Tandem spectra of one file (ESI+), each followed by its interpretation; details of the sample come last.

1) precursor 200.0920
(68.0499 5.9)(C4H6N+) (70.0655 25.8)(C4H8N+) (71.0495 4.9)(C4H7O+) (81.0701 7.8)(C6H9+) (83.0494 5.7)(C5H7O+) (84.0810 5.2)(C5H10N+) (85.0285 5.9)(C4H5O2+) (95.0493 5.5)(C6H7O+) (95.0856 5.7)(C7H11+) (96.0446 8.3)(C5H6NO+) (97.0650 5.1)(C6H9O+) (100.0758 8.0)(C5H10NO+) (112.0758 6.7)(C6H10NO+ (loss of C3H4O3)) (114.0551 63.3)(C5H8NO2+ (loss of C4H6O2)) (116.0708 24.9)(C5H10NO2+ (loss of C4H4O2)) (126.0914 10.2)(C7H12NO+ (loss of C2H2O3)) (128.9507 6.9) (131.9743 7.7) (135.0806 5.7) (136.0759 5.4)(C8H10NO+ (loss of CH2O2 + H2O)) (137.0598 12.4)(C8H9O2+ (loss of CH5NO2)) (138.0552 6.4)(C7H8NO2+ (loss of C2H6O2)) (138.0916 12.6)(C8H12NO+ (loss of CH2O3)) (141.0547 6.1)(C7H9O3+ (loss of C2H5NO)) (154.0864 100.0)(C8H12NO2+ (loss of CH2O2)) (155.0706 10.3)(C8H11O3+ (loss of CH3NO)) (155.0898 7.5) (156.0658 9.4)(C7H10NO3+ (loss of C2H4O)) (156.1021 5.4)(C8H14NO2+ (loss of CO2)) (156.1384 5.6) (166.0865 8.6) (174.0550 17.4) (182.0814 26.2)(C9H12NO3+ (loss of H2O)) (183.0654 8.2)(C9H11O4+ (loss of NH3)) (184.0971 15.2) (200.0919 17.4)(C9H14NO4+ precursor)
What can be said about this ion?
Ion C9H14NO4+, likely [M+H]+ of C9H13NO4; structure open. Likely class: Carboxylic acids and derivatives. Retention time: 41 s.
Candidates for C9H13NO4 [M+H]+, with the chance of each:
- 1-(2-oxobutanoyl)pyrrolidine-2-carboxylic acid, CCC(=O)C(=O)N1CCCC1C(=O)O: 0.22
- 1-(3-oxobutanoyl)pyrrolidine-2-carboxylic acid, CC(=O)CC(=O)N1CCCC1C(=O)O (in silico): 0.14
- 1-prop-2-enoxycarbonylpyrrolidine-2-carboxylic acid, C=CCOC(=O)N1CCCC1C(=O)O: 0.04
- none of these: 0.60

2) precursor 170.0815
(55.0549 7.4)(C4H7+) (69.0703 6.9)(C5H9+) (72.0448 5.4)(C3H6NO+ (loss of C5H6O2)) (79.0545 16.6)(C6H7+ (loss of C2H5NO3)) (81.0702 15.3)(C6H9+ (loss of C2H3NO3)) (82.0654 5.1)(C5H8N+ (loss of C3H4O3)) (83.0494 13.4)(C5H7O+ (loss of C3H5NO2)) (83.0858 5.0)(C6H11+ (loss of C2HNO3)) (84.9600 6.1) (93.0700 5.9)(C7H9+ (loss of CH3NO3)) (95.0493 5.4)(C6H7O+ (loss of C2H5NO2)) (96.0810 12.8)(C6H10N+ (loss of C2H2O3)) (98.0601 5.6)(C5H8NO+ (loss of C3H4O2)) (98.0966 5.6)(C6H12N+ (loss of C2O3)) (100.0758 5.3)(C5H10NO+ (loss of C3H2O2)) (100.1123 16.1) (107.0493 19.0)(C7H7O+ (loss of CH5NO2)) (107.0858 6.9) (109.0651 16.6)(C7H9O+ (loss of CH3NO2)) (110.0603 84.4)(C6H8NO+ (loss of C2H4O2)) (111.0443 11.3)(C6H7O2+ (loss of C2H5NO)) (111.0637 5.9) (111.0807 11.1)(C7H11O+ (loss of CHNO2)) (123.0807 5.0) (124.0760 95.2)(C7H10NO+ (loss of CH2O2)) (125.0600 6.1)(C7H9O2+ (loss of CH3NO)) (125.0712 15.1) (125.0790 7.3) (125.0964 7.5) (126.0917 7.6)(C7H12NO+ (loss of CO2)) (134.0604 6.8)(C8H8NO+ (loss of 2 H2O)) (141.0549 6.2)(C7H9O3+ (loss of CH3N)) (152.0709 63.5)(C8H10NO2+ (loss of H2O)) (153.0743 5.2) (154.0866 5.3) (170.0815 100.0)(C8H12NO3+ precursor)
What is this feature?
Ion formula C8H12NO3+; adduct and structure open. Retention time: 51 s.

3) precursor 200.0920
(67.0546 7.7)(C5H7+) (70.0656 7.2)(C4H8N+) (71.0495 8.4)(C4H7O+) (74.0967 7.3) (81.0701 7.3)(C6H9+) (86.0602 7.3)(C4H8NO+) (87.0442 8.9)(C4H7O2+) (93.0699 12.8)(C7H9+) (95.0492 8.7)(C6H7O+) (95.0856 8.0)(C7H11+) (97.0649 12.2)(C6H9O+) (109.0648 9.4)(C7H9O+ (loss of C2H5NO3)) (112.0758 9.2)(C6H10NO+ (loss of C3H4O3)) (114.0551 8.0)(C5H8NO2+ (loss of C4H6O2)) (119.0857 11.5) (123.0441 13.2)(C7H7O2+ (loss of C2H7NO2)) (123.0806 11.3)(C8H11O+ (loss of CH3NO3)) (128.9512 13.4) (131.9745 15.3) (136.0760 57.9)(C8H10NO+ (loss of CH2O2 + H2O)) (137.0600 89.5)(C8H9O2+ (loss of CH5NO2)) (137.0964 7.7) (139.0757 10.0)(C8H11O2+ (loss of CH3NO2)) (140.0706 8.2)(C7H10NO2+ (loss of C2H4O2)) (154.0865 32.1)(C8H12NO2+ (loss of CH2O2)) (156.0658 7.5)(C7H10NO3+ (loss of C2H4O)) (156.1022 15.7)(C8H14NO2+ (loss of CO2)) (164.0710 34.9)(C9H10NO2+ (loss of 2 H2O)) (165.0549 100.0)(C9H9O3+ (loss of H2O + NH3)) (165.0913 12.1) (166.0583 10.7) (182.0814 84.4)(C9H12NO3+ (loss of H2O)) (183.0655 9.8)(C9H11O4+ (loss of NH3)) (183.0848 10.8) (183.1017 9.7) (200.0918 12.1)(C9H14NO4+ precursor)
Best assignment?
Ion formula C9H14NO4+; adduct and structure open. Retention time: 55 s.

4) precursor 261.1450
(69.0703 5.5) (84.0446 31.4)(C4H6NO+) (84.0810 5.4) (86.0966 100.0)(C5H12N+) (87.0999 5.9) (95.0605 8.0) (102.0552 4.1)(C4H8NO2+) (112.0871 5.4) (130.0501 12.0)(C5H8NO3+) (132.1021 60.8)(C6H14NO2+) (133.1055 4.3) (159.0919 11.7) (198.1126 13.5)(C10H16NO3+ (loss of CH5NO2)) (244.1182 16.1)(C11H18NO5+ (loss of NH3)) (261.1450 14.0)(C11H21N2O5+ precursor)
What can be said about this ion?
Level 3: C11H20N2O5 | [M+H]+ | gamma-Glutamylleucine or isomer | CC(C)CC(N=C(O)CCC(N)C(=O)O)C(=O)O. Compound class: Organic acids and derivatives > Carboxylic acids and derivatives. Retention time: 58 s.

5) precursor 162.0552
(84.9599 5.1) (105.0337 28.7)(C7H5O+ (loss of C2H3NO)) (134.0602 100.0)(C8H8NO+ (loss of CO)) (135.0635 9.5) (144.0810 22.9) (145.0843 4.1) (162.0552 55.6)(C9H8NO2+ precursor)
What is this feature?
Ion formula C9H8NO2+; adduct and structure open. Retention time: 58 s.

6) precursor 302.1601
(60.0813 21.8)(C3H10N+) (70.0655 19.6)(C4H8N+) (72.0812 24.3)(C4H10N+) (74.0604 17.3)(C3H8NO+) (84.0810 28.2)(C5H10N+) (85.0286 100.0)(C4H5O2+) (86.0966 80.2)(C5H12N+) (98.0602 6.6)(C5H8NO+) (100.0759 16.0)(C5H10NO+) (105.0702 35.1)(C8H9+) (113.0601 15.0)(C6H9O2+) (116.0707 13.7)(C5H10NO2+) (118.0863 12.4)(C5H12NO2+) (125.0600 18.5)(C7H9O2+) (126.0915 53.1)(C7H12NO+) (129.1024 10.4) (130.0655 17.9)(C9H8N+) (130.0866 7.6)(C6H12NO2+) (132.1021 11.5)(C6H14NO2+) (143.0706 10.4)(C7H11O3+) (144.1020 14.1)(C7H14NO2+) (145.0974 40.2) (158.0816 11.0)(C7H12NO3+) (160.1123 6.9)(C11H14N+) (163.0759 7.1)(C10H11O2+) (173.0923 23.4) (185.1650 8.7) (197.0811 40.6)(C10H13O4+) (199.1805 16.4) (205.0951 6.9) (227.0916 8.2)(C11H15O5+ (loss of C3H9NO)) (239.1763 7.8) (243.0867 10.5)(C11H15O6+ (loss of C3H9N)) (276.0906 10.5) (285.1813 37.0) (302.1606 60.7)(C14H24NO6+ precursor)
Identity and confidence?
Fragments are those of a acylcarnitine. Mass fits CAR 7:2;O2, C14H23NO6, as [M+H]+. Retention time: 60 s.

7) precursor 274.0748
(107.0493 6.8)(C7H7O+) (108.0116 6.9)(C2H6NO2S+) (121.0650 56.8)(C8H9O+) (122.0683 5.1) (126.0222 100.0)(C2H8NO3S+) (149.0600 91.2)(C9H9O2+) (150.0633 9.4)
Identity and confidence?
Ion C11H16NO5S+, likely [M+H]+ of C11H15NO5S; structure open. Retention time: 64 s.
Candidates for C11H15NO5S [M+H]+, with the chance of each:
- O=C(CCc1cccc(O)c1)NCCS(=O)(=O)O (in silico): 0.19
- none of these: 0.81

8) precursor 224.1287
(56.0500 2.6)(C3H6N+) (58.0657 11.0)(C3H8N+) (59.0497 3.2)(C3H7O+) (60.0813 8.9)(C3H10N+) (69.0703 3.8)(C5H9+) (79.0546 11.4)(C6H7+) (84.0446 18.2)(C4H6NO+) (84.0810 3.2)(C5H10N+) (86.0966 23.8)(C5H12N+) (87.0443 3.8)(C4H7O2+) (91.0543 5.4)(C7H7+) (93.0701 36.2)(C7H9+) (95.0856 3.0)(C7H11+) (101.0600 3.6)(C5H9O2+) (109.1014 2.9)(C8H13+) (113.9639 3.9) (119.0493 3.4)(C8H7O+) (120.0527 3.1) (121.0649 27.4)(C8H9O+) (129.0660 13.5) (134.0603 15.6)(C8H8NO+ (loss of C4H10O2)) (137.9646 3.4) (141.9590 3.0) (145.0500 2.8) (147.0805 4.1)(C10H11O+ (loss of C2H7NO2)) (155.9749 9.9) (156.9829 4.3) (159.9463 2.8) (162.0551 9.5)(C9H8NO2+ (loss of C3H10O)) (165.0549 38.4)(C9H9O3+ (loss of C3H9N)) (177.9567 6.2) (179.1263 2.7) (197.1289 10.4) (200.9725 8.3) (207.1132 5.6) (224.1284 100.0)(C12H18NO3+ precursor)
Best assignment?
Ion formula C12H18NO3+; adduct and structure open. Retention time: 65 s.

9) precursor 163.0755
(76.0219 5.4) (84.9599 4.6) (105.0337 100.0)(C7H5O+ (loss of C3H6O)) (106.0371 7.4) (116.0709 5.3) (122.0272 15.3) (163.0755 28.5)(C10H11O2+ precursor)
What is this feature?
Ion C10H11O2+, likely [M+H]+ of C10H10O2; structure open. Retention time: 67 s.
Candidates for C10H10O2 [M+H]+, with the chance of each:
- Allyl benzoate, C=CCOC(=O)c1ccccc1: 0.34
- 1-cyclopenta-2,4-dien-1-ylidene-5-hydroxypent-3-en-2-one, O=C(C=CCO)C=C1C=CC=C1: 0.20
- Benzoylacetone, CC(=O)CC(=O)c1ccccc1: 0.18
- none of these: 0.28

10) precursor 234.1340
(70.0656 39.9)(C4H8N+) (72.0811 64.4)(C4H10N+) (73.0846 22.5) (74.0603 32.1)(C3H8NO+) (81.0702 18.4)(C6H9+) (84.0810 100.0)(C5H10N+) (86.0965 22.0)(C5H12N+) (93.0700 46.9)(C7H9+) (95.0605 39.4) (97.0650 29.5)(C6H9O+) (111.0442 39.1)(C6H7O2+) (120.0810 37.7)(C8H10N+) (121.0649 42.6)(C8H9O+) (130.0500 27.1)(C5H8NO3+) (135.0810 50.8)(C9H11O+ (loss of CH9NO4)) (135.1169 20.8) (139.0755 38.1)(C8H11O2+ (loss of C2H9NO3)) (152.0707 30.3)(C8H10NO2+ (loss of C2H10O3)) (153.0913 39.1)(C9H13O2+ (loss of CH7NO3)) (155.0705 82.0)(C8H11O3+ (loss of C2H9NO2)) (157.0862 49.2)(C8H13O3+ (loss of C2H7NO2)) (162.1027 73.7) (163.0753 36.2)(C10H11O2+ (loss of H9NO3)) (173.0811 39.8)(C8H13O4+ (loss of C2H7NO)) (176.0707 25.6) (181.0862 44.8)(C10H13O3+ (loss of 2 H2O + NH3)) (181.1226 26.3) (190.0866 50.3) (190.1339 30.8) (198.1127 30.2)(C10H16NO3+ (loss of 2 H2O)) (199.0968 58.3)(C10H15O4+ (loss of H2O + NH3)) (199.1329 18.5) (216.0769 25.2) (217.0610 26.4) (217.1070 66.3)(C10H17O5+ (loss of NH3)) (234.1335 23.5)(C10H20NO5+ precursor)
Best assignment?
Ion formula C10H20NO5+; adduct and structure open. Retention time: 68 s.

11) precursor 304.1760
(60.0813 26.0)(C3H10N+) (69.0703 11.0)(C5H9+) (70.0655 7.0)(C4H8N+) (72.0811 5.0)(C4H10N+) (85.0286 86.3)(C4H5O2+) (86.0966 4.8)(C5H12N+) (97.0650 7.6)(C6H9O+) (100.0758 23.1)(C5H10NO+) (109.0650 4.9)(C7H9O+) (110.0714 7.7) (115.0756 10.1)(C6H11O2+) (116.0708 6.1)(C5H10NO2+) (125.0599 41.8)(C7H9O2+) (143.0705 67.1)(C7H11O3+) (144.0742 5.9) (144.0810 15.5)(C10H10N+) (144.1021 8.9)(C7H14NO2+) (146.0814 16.2)(C6H12NO3+) (161.0809 19.3)(C7H13O4+) (162.0551 27.0)(C9H8NO2+) (184.0066 4.3) (190.0502 6.8) (199.0966 5.2)(C10H15O4+) (202.0172 6.2) (208.0605 9.1) (227.0919 11.1)(C11H15O5+ (loss of C3H11NO)) (242.0121 48.5) (244.0278 26.3) (245.1024 21.7)(C11H17O6+ (loss of C3H9N)) (259.1657 7.0) (268.0279 5.0) (270.0069 13.8) (285.1234 8.7) (286.0389 11.2) (288.0172 15.0) (304.1760 100.0)(C14H26NO6+ precursor)
Which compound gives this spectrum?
Lipid: CAR 7:1;O2 (C14H25NO6, [M+H]+). Retention time: 74 s.

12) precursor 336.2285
(72.0811 6.4)(C4H10N+) (100.0758 100.0)(C5H10NO+) (101.0791 4.6) (130.0654 52.0)(C9H8N+) (220.1336 12.5)(C13H18NO2+) (336.2285 69.2)(C18H30N3O3+ precursor)
What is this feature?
Ion formula probably C18H30N3O3+. Retention time: 75 s.

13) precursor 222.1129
(58.0657 51.3)(C3H8N+) (60.0813 5.7)(C3H10N+) (69.0703 4.0)(C5H9+) (79.0545 6.2)(C6H7+) (81.0702 3.6)(C6H9+) (87.0442 5.1)(C4H7O2+) (91.0544 18.0)(C7H7+) (93.0701 25.2)(C7H9+) (95.0857 3.7)(C7H11+) (101.0599 12.5)(C5H9O2+) (107.0494 5.2)(C7H7O+) (107.0857 5.4)(C8H11+) (113.9638 4.4) (119.0493 47.5)(C8H7O+) (121.0649 15.8)(C8H9O+) (121.1012 9.9) (126.0221 6.9) (135.0445 11.8)(C8H7O2+ (loss of C4H9NO)) (136.0760 17.1)(C8H10NO+ (loss of C4H6O2)) (137.9643 5.1) (139.1119 6.0)(C9H15O+ (loss of C3HNO2)) (141.9588 4.5) (149.0236 8.4)(C8H5O3+ (loss of C4H11N)) (155.9749 9.4) (157.1226 5.9) (162.0552 9.2)(C9H8NO2+ (loss of C3H8O)) (163.0390 13.2)(C9H7O3+ (loss of C3H9N)) (163.0756 5.0)(C10H11O2+ (loss of C2H5NO)) (165.0550 30.5)(C9H9O3+ (loss of C3H7N)) (167.1071 4.9)(C10H15O2+ (loss of C2HNO)) (178.1228 46.2)(C11H16NO+ (loss of CO2)) (179.1260 3.7) (200.9722 5.3) (203.1545 8.4) (205.1337 3.8) (222.1128 100.0)(C12H16NO3+ precursor)
What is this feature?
Ion formula C12H16NO3+; adduct and structure open. Retention time: 81 s.
Candidates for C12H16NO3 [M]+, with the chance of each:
- C[N+](C)(C)CC(=O)c1ccc(C(=O)O)cc1 (in silico): 0.13
- none of these: 0.87

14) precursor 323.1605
(69.0339 5.9)(C4H5O+) (81.0337 5.7)(C5H5O+) (84.0810 4.3)(C5H10N+) (99.0443 7.2)(C5H7O2+) (120.0810 5.1)(C8H10N+) (131.0817 4.6)(C5H11N2O2+) (144.0810 100.0)(C10H10N+) (145.0844 11.5) (156.0811 6.6)(C11H10N+) (162.0552 31.3)(C9H8NO2+) (166.0866 5.5)(C9H12NO2+) (174.0763 6.2)(C7H12NO4+) (185.1076 23.1)(C12H13N2+) (190.0501 4.5)(C10H8NO3+) (276.1234 12.9)(C15H18NO4+ (loss of CH5NO)) (288.1236 12.7)(C16H18NO4+ (loss of H2O + NH3)) (305.1497 22.2)(C16H21N2O4+ (loss of H2O)) (323.1610 12.8)(C16H23N2O5+ precursor)
What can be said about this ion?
Ion C16H23N2O5+, likely [M+H]+ of C16H22N2O5; structure open. Retention time: 81 s.

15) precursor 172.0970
(55.0548 9.6)(C4H7+) (57.0340 11.1)(C3H5O+) (67.0547 16.7)(C5H7+) (69.0703 15.9)(C5H9+) (70.0655 77.9) (81.0702 53.2)(C6H9+ (loss of C2H5NO3)) (83.0857 8.8)(C6H11+ (loss of C2H3NO3)) (84.0809 7.6) (84.9599 18.8) (85.0650 11.8)(C5H9O+ (loss of C3H5NO2)) (89.0711 8.3) (93.0700 7.9)(C7H9+ (loss of CH5NO3)) (95.0857 36.8)(C7H11+ (loss of CH3NO3)) (97.0649 9.0)(C6H9O+ (loss of C2H5NO2)) (98.0602 27.1) (100.1122 37.1) (107.0857 8.3) (109.0650 56.2)(C7H9O+ (loss of CH5NO2)) (109.1014 12.9) (111.0443 17.3)(C6H7O2+ (loss of C2H7NO)) (111.0806 14.1)(C7H11O+ (loss of CH3NO2)) (114.0916 32.9) (116.0708 64.8) (126.0915 45.2) (127.0756 26.5)(C7H11O2+ (loss of CH3NO)) (128.1435 10.4) (130.9667 15.5) (137.0600 100.0)(C8H9O2+ (loss of H2O + NH3)) (138.0632 7.7) (140.0709 26.3) (146.0602 15.4) (148.9773 16.3) (154.0865 8.6)(C8H12NO2+ (loss of H2O)) (155.0704 14.5)(C8H11O3+ (loss of NH3)) (156.1023 8.1) (172.0971 14.9)(C8H14NO3+ precursor)
Identity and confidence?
Ion formula C8H14NO3+; adduct and structure open. Retention time: 82 s.

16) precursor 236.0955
(75.0266 86.7)(C3H7S+) (109.0286 5.7)(C6H5O2+) (127.0392 4.6)(C6H7O3+) (152.0708 100.0)(C8H10NO2+ (loss of CH8O2S)) (153.0743 7.9) (200.0741 7.5)(C9H14NO2S+ (loss of 2 H2O)) (208.0607 15.0) (218.0853 7.0)(C9H16NO3S+ (loss of H2O)) (236.0953 5.4)(C9H18NO4S+ precursor)
What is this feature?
Ion C9H18NO4S+, likely [M+H]+ of C9H17NO4S; structure open. Retention time: 90 s.
Candidates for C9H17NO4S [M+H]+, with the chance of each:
- CSCCNC(=O)CC(C)(O)CC(=O)O (in silico): 0.12
- none of these: 0.88

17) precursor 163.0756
(84.9599 5.0) (105.0337 100.0)(C7H5O+ (loss of C3H6O)) (106.0369 5.8) (116.0708 4.1) (163.0755 25.4)(C10H11O2+ precursor)
What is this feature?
Ion formula C10H11O2+; adduct and structure open. Possibly formed in the source. Retention time: 91 s.

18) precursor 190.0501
(76.0396 4.4) (81.0702 4.2) (128.0196 4.1) (131.0858 9.8) (137.0602 5.2) (145.1014 5.8) (146.0603 16.0)(C9H8NO+ (loss of CO2)) (162.0552 100.0)(C9H8NO2+ (loss of CO)) (163.0584 13.3) (172.0065 8.9) (173.0810 5.9) (190.0501 75.9)(C10H8NO3+ precursor)
Annotation?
Ion C10H8NO3+, likely [M+H]+ of C10H7NO3; structure open. Retention time: 96 s.
Candidates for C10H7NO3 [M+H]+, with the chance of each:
- Kynurenic acid, O=C(O)c1cc(=O)c2ccccc2[nH]1: 0.36
- 8-hydroxy-2-quinolinecarboxylic acid, O=C(O)c1ccc2cccc(O)c2n1: 0.16
- 3-Hydroxyquinoline-2-carboxylic acid, O=C(O)c1nc2ccccc2cc1O: 0.06
- none of these: 0.42

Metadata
Sample origin: Mus musculus
Instrument: Q Exactive
Method: C18 positive mode DDA Q Exactive
Material: feces
Project: Maternal Infant Mouse Antibiotics
